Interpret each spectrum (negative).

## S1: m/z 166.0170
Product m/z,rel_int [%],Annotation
66.0086,2,
79.9562,11,
80.9641,2,HO3S- (loss of C4H7NO)
82.0287,3,C4H4NO- (loss of H4O3S)
85.0397,2,
97.0397,3,
102.0549,1,C4H8NO2- (loss of O2S)
106.9798,4,C2H3O3S- (loss of C2H5NO)
122.0601,1,
124.0066,2,C2H6NO3S- (loss of C2H2O)
125.0347,2,
139.0055,1,C3H7O4S- (loss of HCN)
139.0504,2,
166.0172,100,C4H8NO4S- (precursor)
Annotation: Likely formula C4H9NO4S ([M-H]-, ion C4H8NO4S-). (p = 0.90). Retention time: 2.9 min. CE 30.
Candidates for C4H9NO4S [M-H]-, with the chance of each: N-Acetyltaurine, CC(=O)NCCS(=O)(=O)O: 0.37; something else: 0.63

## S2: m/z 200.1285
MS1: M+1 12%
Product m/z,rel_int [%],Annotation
66.0338,4,
74.0237,100,C2H4NO2-
82.0288,9,C4H4NO-
110.0237,31,C5H4NO2- (loss of C5H14O)
122.0238,4,
135.0303,3,
140.0344,4,
156.1385,7,C9H18NO- (loss of CO2)
158.1178,8,C8H16NO2- (loss of C2H2O)
200.1286,33,C10H18NO3- (precursor)
Annotation: Likely formula C10H19NO3 ([M-H]-, ion C10H18NO3-). Likely class: Carboxylic acids and derivatives. (p = 0.96). Retention time: 3.0 min. CE 30.
Candidates for C10H19NO3 [M-H]-, with the chance of each: Capryloylglycine, CCCCCCCC(=O)NCC(=O)O: 0.30; something else: 0.70

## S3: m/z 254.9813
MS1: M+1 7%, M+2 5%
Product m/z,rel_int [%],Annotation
96.9590,3,
99.0077,4,
115.0026,6,C4H3O4-
154.9465,7,
172.9572,7,
175.0240,100,C6H7O6- (loss of SO3)
254.9814,18,C6H7O9S- (precursor)
Annotation: Likely formula C6H8O9S ([M-H]-, ion C6H7O9S-). (p = 0.97). Retention time: 3.1 min. CE 30.
Candidates for C6H8O9S [M-H]-, with the chance of each: ascorbic acid 2-sulfate, O=C1OC(C(O)CO)C(O)=C1OS(=O)(=O)O: 0.26; Ascorbic acid 3-sulfate, O=C1OC(C(O)CO)C(OS(=O)(=O)O)=C1O: 0.08; something else: 0.66

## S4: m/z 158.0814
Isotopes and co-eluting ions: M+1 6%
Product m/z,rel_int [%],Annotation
59.0127,5,C2H3O2- (loss of C5H9NO)
60.0160,3,
61.9872,5,
74.0236,100,C2H4NO2- (loss of C5H8O)
114.0914,10,C6H12NO- (loss of CO2)
116.9275,7,
158.0814,44,C7H12NO3- (precursor)
Annotation: Likely formula C7H13NO3 ([M-H]-, ion C7H12NO3-). Likely class: Carboxylic acids and derivatives. (p = 0.98). Retention time: 3.5 min. CE 30.
Candidates for C7H13NO3 [M-H]-, with the chance of each: Isovalerylglycine, CC(C)CC(=O)NCC(=O)O: 0.08; Gly-C5:0, CCCCC(=O)NCC(=O)O: 0.07; 2-methylbutyrylglycine, CCC(C)C(=O)NCC(=O)O: 0.05; something else: 0.80

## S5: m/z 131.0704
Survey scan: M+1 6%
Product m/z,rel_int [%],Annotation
57.0334,4,C3H5O- (loss of C3H6O2)
61.9872,4,
71.0491,16,C4H7O- (loss of C2H4O2)
85.0648,79,C5H9O- (loss of CH2O2)
87.0804,6,C5H11O- (loss of CO2)
113.0596,10,C6H9O2- (loss of H2O)
129.0546,6,
131.0704,100,C6H11O3- (precursor)
Annotation: The ion is C6H11O3-. (p = 1.00). Retention time: 3.7 min. CE 30.

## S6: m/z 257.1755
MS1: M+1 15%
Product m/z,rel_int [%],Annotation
61.9873,8,
156.9431,4,
172.0971,3,
174.9538,5,
195.1748,25,C13H23O- (loss of CH2O3)
239.1649,60,C14H23O3- (loss of H2O)
257.1757,100,C14H25O4- (precursor)
Annotation: The ion is C14H25O4-. (p = 1.00). Retention time: 3.8 min. CE 30.

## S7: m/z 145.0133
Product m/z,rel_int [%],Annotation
71.0128,38,C3H3O2- (loss of C2H2O3)
87.0078,50,C3H3O3- (loss of C2H2O2)
101.0599,37,
115.0026,56,C4H3O4- (loss of CH2O)
122.0126,25,
127.0026,31,C5H3O4- (loss of H2O)
129.8543,28,
131.8429,29,
145.0133,100,C5H5O5- (precursor)
Annotation: The ion is C5H5O5-. (p = 0.92). Retention time: 4.2 min. CE 30.

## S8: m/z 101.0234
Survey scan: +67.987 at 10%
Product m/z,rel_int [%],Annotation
57.0334,31,C3H5O- (loss of CO2)
59.0127,24,C2H3O2- (loss of C2H2O)
73.0284,18,C3H5O2- (loss of CO)
101.0234,100,C4H5O3- (precursor)
Annotation: The ion is C4H5O3-. (p = 0.92). Retention time: 4.3 min. CE 30.

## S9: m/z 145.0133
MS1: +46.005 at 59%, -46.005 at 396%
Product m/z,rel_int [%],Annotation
59.0127,34,C2H3O2- (loss of C3H2O3)
71.0128,78,C3H3O2- (loss of C2H2O3)
83.0129,23,C4H3O2- (loss of CH2O3)
87.0078,37,C3H3O3- (loss of C2H2O2)
101.0599,30,
101.0712,25,
115.0027,100,C4H3O4- (loss of CH2O)
127.0028,27,C5H3O4- (loss of H2O)
145.0136,82,C5H5O5- (precursor)
Annotation: The ion is C5H5O5-. (p = 1.00). Retention time: 4.6 min. CE 30.

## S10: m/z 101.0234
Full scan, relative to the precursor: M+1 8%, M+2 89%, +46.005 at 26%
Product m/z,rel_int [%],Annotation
57.0335,24,C3H5O- (loss of CO2)
59.0128,20,C2H3O2- (loss of C2H2O)
73.0285,16,C3H5O2- (loss of CO)
74.0026,5,
74.9845,6,
76.1040,5,
96.0293,5,
101.0235,100,C4H5O3- (precursor)
Annotation: The ion is C4H5O3-. (p = 0.92). Retention time: 4.7 min. CE 30.

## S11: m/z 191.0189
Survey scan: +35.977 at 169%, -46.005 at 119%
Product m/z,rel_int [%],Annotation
57.0335,49,C3H5O-
59.0128,60,C2H3O2-
71.0128,46,C3H3O2-
73.0284,12,C3H5O2-
78.9179,46,
83.0129,21,C4H3O2-
85.0285,30,C4H5O2-
87.0078,61,C3H3O3-
89.0234,24,C3H5O3-
99.0078,60,C4H3O3- (loss of C2H4O4)
101.0234,45,C4H5O3- (loss of C2H2O4)
111.0077,25,C5H3O3- (loss of CH4O4)
112.9870,100,C4HO4- (loss of C2H6O3)
129.0183,71,C5H5O4- (loss of CH2O3)
Annotation: The ion is C6H7O7-. (p = 0.94). Retention time: 4.8 min. CE 30.

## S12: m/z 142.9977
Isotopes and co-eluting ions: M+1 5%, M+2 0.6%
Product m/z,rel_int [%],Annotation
53.0021,6,C3HO- (loss of C2H2O4)
59.0127,1,C2H3O2- (loss of C3O3)
61.9873,2,
71.0127,16,C3H3O2- (loss of C2O3)
80.9971,2,C4HO2- (loss of CH2O3)
87.0077,1,C3H3O3- (loss of C2O2)
96.9921,2,C4HO3- (loss of CH2O2)
103.0389,1,
112.9869,6,C4HO4- (loss of CH2O)
115.0026,2,C4H3O4- (loss of CO)
120.0224,1,
124.9870,18,
140.9821,6,
142.9976,100,C5H3O5- (precursor)
Annotation: The ion is C5H3O5-. (p = 1.00). Retention time: 5.0 min. CE 30.

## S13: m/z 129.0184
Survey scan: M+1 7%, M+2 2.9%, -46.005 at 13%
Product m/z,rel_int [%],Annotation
55.0178,14,C3H3O- (loss of C2H2O3)
57.0334,100,C3H5O- (loss of C2O3)
59.9454,9,
67.0178,64,C4H3O- (loss of CH2O3)
71.0128,15,C3H3O2- (loss of C2H2O2)
85.0284,25,C4H5O2- (loss of CO2)
87.0971,8,
102.0212,27,
103.0985,10,
124.9726,9,
129.0187,57,C5H5O4- (precursor)
Annotation: The ion is C5H5O4-. (p = 1.00). Retention time: 5.0 min. CE 30.

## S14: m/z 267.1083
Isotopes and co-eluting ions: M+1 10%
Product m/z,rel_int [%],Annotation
103.0390,100,C4H7O3-
166.0172,12,
Annotation: The ion is C10H19O8-. (p = 0.93). Retention time: 5.3 min. CE 30.
Candidates for C10H20O8 [M-H]-, with the chance of each: CCC(O)C(=O)OCC(O)C(O)C(O)C(O)CO (in silico): 0.14; CC(C)(O)C(=O)OCC(O)C(O)C(O)C(O)CO (in silico): 0.04; CC(O)CC(=O)OCC(O)C(O)C(O)C(O)CO: 0.03; something else: 0.79

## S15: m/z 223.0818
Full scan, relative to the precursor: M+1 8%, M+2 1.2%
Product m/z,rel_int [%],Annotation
59.0127,100,C2H3O2-
141.0160,4,
144.9953,7,
163.0603,8,C6H11O5- (loss of C2H4O2)
Annotation: The ion is C8H15O7-. (p = 1.00). Retention time: 5.3 min. CE 30.
Candidates for C6H12O5 [M+CH3COO]-, with the chance of each: Rhamnose, CC1OC(O)C(O)C(O)C1O: 0.49; 1,5-anhydro-glucitol, OCC1OCC(O)C(O)C1O: 0.08; something else: 0.43

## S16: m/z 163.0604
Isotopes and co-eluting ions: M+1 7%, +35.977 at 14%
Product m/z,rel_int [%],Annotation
57.0334,4,C3H5O-
59.0127,12,C2H3O2-
61.9872,54,
71.0127,20,C3H3O2- (loss of C3H8O3)
73.0284,6,C3H5O2- (loss of C3H6O3)
83.0128,6,C4H3O2- (loss of C2H8O3)
85.0284,10,C4H5O2- (loss of C2H6O3)
89.0233,4,C3H5O3- (loss of C3H6O2)
94.9795,3,
101.0234,80,C4H5O3- (loss of C2H6O2)
113.0234,33,C5H5O3- (loss of CH6O2)
118.9915,71,
131.0340,10,C5H7O4- (loss of CH4O)
163.0603,100,C6H11O5- (precursor)
Annotation: The ion is C6H11O5-. Likely class: Organooxygen compounds. (p = 1.00). Retention time: 5.3 min. CE 30.

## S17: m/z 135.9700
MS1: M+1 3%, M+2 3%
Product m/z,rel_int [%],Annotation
79.9563,2,
80.9642,8,HO3S- (loss of C2HNO)
89.0135,1,
94.9797,1,
105.9594,3,CNO3S- (loss of CH2O)
109.9411,1,
135.9701,100,C2H2NO4S- (precursor)
Annotation: Likely formula C2H3NO4S ([M-H]-, ion C2H2NO4S-). (p = 0.99). Retention time: 6.4 min. CE 30.
Candidates for C2H3NO4S [M-H]-, with the chance of each: isocyanatomethanesulfonic acid, O=C=NCS(=O)(=O)O: 0.19; O=C1COS(=O)(=O)N1 (in silico): 0.05; something else: 0.76

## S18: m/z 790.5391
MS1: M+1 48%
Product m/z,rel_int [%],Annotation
59.0127,6,C2H3O2-
78.9579,7,O3P-
140.0109,13,C2H7NO4P-
196.0374,10,C5H11NO5P-
229.1958,7,C17H25-
281.2483,7,C18H33O2-
282.2519,6,
283.2433,33,
283.2640,100,
327.2327,40,
480.3093,6,C30H42NO4-
Annotation: [M-H]- of PE 18:0_22:6, C45H78NO8P (rule-based lipid annotation). Retention time: 6.5 min. CE 30.

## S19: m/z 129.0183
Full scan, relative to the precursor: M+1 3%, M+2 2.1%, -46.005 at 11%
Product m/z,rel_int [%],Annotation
57.0334,100,C3H5O- (loss of C2O3)
66.9625,17,
67.0179,75,C4H3O- (loss of CH2O3)
70.0392,18,
85.0286,24,C4H5O2- (loss of CO2)
89.0264,19,
102.0212,23,
129.0185,54,C5H5O4- (precursor)
Annotation: The ion is C5H5O4-. (p = 1.00). Retention time: 6.6 min. CE 30.

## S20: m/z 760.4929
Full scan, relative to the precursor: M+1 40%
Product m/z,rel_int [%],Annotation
59.0127,5,C2H3O2-
78.9580,6,O3P-
140.0110,14,C2H7NO4P-
196.0374,10,C5H11NO5P-
229.1960,6,
253.2173,100,
255.2330,12,
279.2328,5,
281.2273,4,
283.2432,29,
301.2170,3,
303.2332,3,
327.2331,34,
450.2621,6,
Annotation: Level 3: PE 16:1_22:6 | C43H72NO8P | [M-H]-. Retention time: 6.6 min. CE 30.

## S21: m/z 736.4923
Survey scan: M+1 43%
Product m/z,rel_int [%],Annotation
59.0128,5,C2H3O2-
78.9580,7,O3P-
140.0109,16,C2H7NO4P-
196.0375,11,C5H11NO5P-
203.1799,4,C15H23-
253.2172,67,
255.2329,66,
257.2274,18,
259.2430,12,
277.2170,10,
279.2328,22,
301.2173,49,
303.2329,100,
450.2631,4,
Annotation: phosphatidylethanolamine; PE 36:5; C41H72NO8P; [M-H]-. Sum composition; the individual chains are not resolved. Retention time: 6.6 min. CE 30.

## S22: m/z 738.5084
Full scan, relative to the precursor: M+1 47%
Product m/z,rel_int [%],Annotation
78.9580,3,
140.0109,9,C2H7NO4P-
196.0375,6,C5H11NO5P-
205.1956,3,
255.2328,66,
259.2429,12,
279.2327,14,
303.2328,100,
452.2783,4,
Annotation: phosphatidylethanolamine; PE 16:0_20:4; C41H74NO8P; [M-H]-. Double-bond positions are not determined. Retention time: 6.6 min. CE 30.

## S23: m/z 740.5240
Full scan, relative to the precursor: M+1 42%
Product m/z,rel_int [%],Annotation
140.0110,4,C2H7NO4P-
279.2329,100,
281.2486,40,
Annotation: Level 3: PE 18:1_18:2 | C41H76NO8P | [M-H]-. Retention time: 6.8 min. CE 30.

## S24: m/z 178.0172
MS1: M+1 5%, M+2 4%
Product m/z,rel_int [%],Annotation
70.0287,3,C3H4NO-
79.9561,2,
80.9641,7,HO3S- (loss of C5H7NO)
84.0444,1,C4H6NO- (loss of CH2O3S)
106.9798,4,C2H3O3S- (loss of C3H5NO)
121.9908,1,C2H4NO3S- (loss of C3H4O)
150.0222,5,C4H8NO3S- (loss of CO)
154.9465,1,
178.0173,100,C5H8NO4S- (precursor)
Annotation: Likely formula C5H9NO4S ([M-H]-, ion C5H8NO4S-). Likely class: Organic sulfonic acids and derivatives. (p = 0.98). Retention time: 6.8 min. CE 30.
Candidates for C5H9NO4S [M-H]-, with the chance of each: O=CC=CNCCS(=O)(=O)O (in silico): 0.16; 2-(prop-2-enoylamino)ethanesulfonic acid, C=CC(=O)NCCS(=O)(=O)O: 0.06; C=CN(C=O)CCS(=O)(=O)O (in silico): 0.04; something else: 0.74

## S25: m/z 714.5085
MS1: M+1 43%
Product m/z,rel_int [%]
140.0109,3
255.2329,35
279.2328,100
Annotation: Lipid: PE 16:0_18:2 (C39H74NO8P, [M-H]-). Retention time: 6.9 min. CE 30.

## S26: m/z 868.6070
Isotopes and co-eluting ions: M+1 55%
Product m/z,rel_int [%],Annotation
61.9872,23,
168.0423,5,C4H11NO4P-
224.0690,4,
259.2430,11,
283.2642,53,
303.2328,100,
304.2359,3,
508.3409,5,
Annotation: The ion is C48H87NO10P-. (p = 1.00). Retention time: 7.0 min. CE 30.

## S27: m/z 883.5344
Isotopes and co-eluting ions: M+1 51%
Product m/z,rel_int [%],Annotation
78.9581,24,O3P-
152.9950,31,C3H6O5P-
223.0009,19,
241.0117,82,
259.0222,8,C13H7O6-
259.2431,9,
281.2486,100,
283.2642,15,
297.0379,11,C16H9O6-
301.2171,8,
303.2329,77,
417.2411,19,C28H33O3-
579.2941,13,
883.5348,9,C47H80O13P- (precursor)
Annotation: PI 18:1_20:4, C47H81O13P, [M-H]-; phosphatidylinositol by its class-specific fragments. Double-bond positions are not determined. Retention time: 7.0 min. CE 30.

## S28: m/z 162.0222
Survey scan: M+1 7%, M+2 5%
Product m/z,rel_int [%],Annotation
61.9872,19,
84.0445,100,C4H6NO- (loss of CH2O2S)
118.9916,22,
162.0224,41,C5H8NO3S- (precursor)
Annotation: The ion is C5H8NO3S-. (p = 0.91). Retention time: 7.1 min. CE 30.

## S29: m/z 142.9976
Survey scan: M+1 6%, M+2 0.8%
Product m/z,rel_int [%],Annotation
53.0022,5,C3HO- (loss of C2H2O4)
59.0127,3,C2H3O2- (loss of C3O3)
61.9872,2,
71.0128,14,C3H3O2- (loss of C2O3)
74.0237,6,
80.9972,2,C4HO2- (loss of CH2O3)
87.0078,2,C3H3O3- (loss of C2O2)
112.9869,6,C4HO4- (loss of CH2O)
115.0027,1,C4H3O4- (loss of CO)
121.1050,1,
124.9870,16,
140.9821,8,
142.9977,100,C5H3O5- (precursor)
Annotation: The ion is C5H3O5-. (p = 1.00). Retention time: 7.1 min. CE 30.

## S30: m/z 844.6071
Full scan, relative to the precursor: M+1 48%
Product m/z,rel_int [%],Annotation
59.0127,10,C2H3O2-
61.9872,5,
168.0423,3,
279.2328,100,
280.2361,5,
281.2489,14,
283.2642,33,
Annotation: Likely formula C44H84NO8P ([M+CH3COO]-, ion C46H87NO10P-). Likely class: Glycerophospholipids. (p = 0.97). Retention time: 7.1 min. CE 30.

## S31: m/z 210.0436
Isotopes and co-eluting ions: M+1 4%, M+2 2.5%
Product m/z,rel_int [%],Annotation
124.0064,47,C2H6NO3S- (loss of C4H6O2)
166.0171,17,C4H8NO4S- (loss of C2H4O)
210.0436,100,C6H12NO5S- (precursor)
Annotation: Likely formula C6H13NO5S ([M-H]-, ion C6H12NO5S-). (p = 0.99). Retention time: 7.1 min. CE 30.
Candidates for C6H13NO5S [M-H]-, with the chance of each: 2-(3-hydroxybutanoylamino)ethanesulfonic acid, CC(O)CC(=O)NCCS(=O)(=O)O (in silico): 0.15; something else: 0.85

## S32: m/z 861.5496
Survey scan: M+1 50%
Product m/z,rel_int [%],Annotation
78.9581,21,O3P-
96.9686,5,H2O4P-
152.9950,25,C3H6O5P-
223.0009,16,C6H8O7P-
241.0116,70,
259.0222,6,C13H7O6-
279.2328,100,
280.2363,5,
281.2490,14,
283.2642,91,
297.0380,10,C16H9O6-
419.2567,20,C28H35O3-
581.3094,11,
861.5499,11,C45H82O13P- (precursor)
Annotation: PI 18:0_18:2, C45H83O13P, [M-H]-; phosphatidylinositol by its class-specific fragments. Chain lengths come from the fragments; sn-positions and double-bond positions are open. Retention time: 7.1 min. CE 30.

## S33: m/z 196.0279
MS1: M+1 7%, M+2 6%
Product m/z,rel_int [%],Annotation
79.9560,1,
80.9641,1,HO3S-
96.9590,1,HO4S- (loss of C5H9NO)
106.9798,1,C2H3O3S- (loss of C3H7NO2)
124.0064,9,C2H6NO3S- (loss of C3H4O2)
152.0014,10,C3H6NO4S- (loss of C2H4O)
181.0009,1,
196.0279,100,C5H10NO5S- (precursor)
Annotation: Likely formula C5H11NO5S ([M-H]-, ion C5H10NO5S-). Likely class: Organic sulfonic acids and derivatives. (p = 0.99). Retention time: 7.1 min. CE 30.
Candidates for C5H11NO5S [M-H]-, with the chance of each: 2-(2-hydroxypropanoylamino)ethanesulfonic acid, CC(O)C(=O)NCCS(=O)(=O)O (in silico): 0.23; something else: 0.77

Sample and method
Species: Mus musculus
MS platform: Thermo Q Exactive HF-X Orbitrap
Study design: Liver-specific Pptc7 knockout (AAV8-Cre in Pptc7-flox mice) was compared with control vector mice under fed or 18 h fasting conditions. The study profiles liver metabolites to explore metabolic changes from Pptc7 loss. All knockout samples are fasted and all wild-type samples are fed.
Method: HILIC negative mode
Extract: acetonitrile/methanol/water 4/4/2
Material: Liver
Treatment: fasting 18 h
Genotype: hepatic Pptc7 knockout
Study: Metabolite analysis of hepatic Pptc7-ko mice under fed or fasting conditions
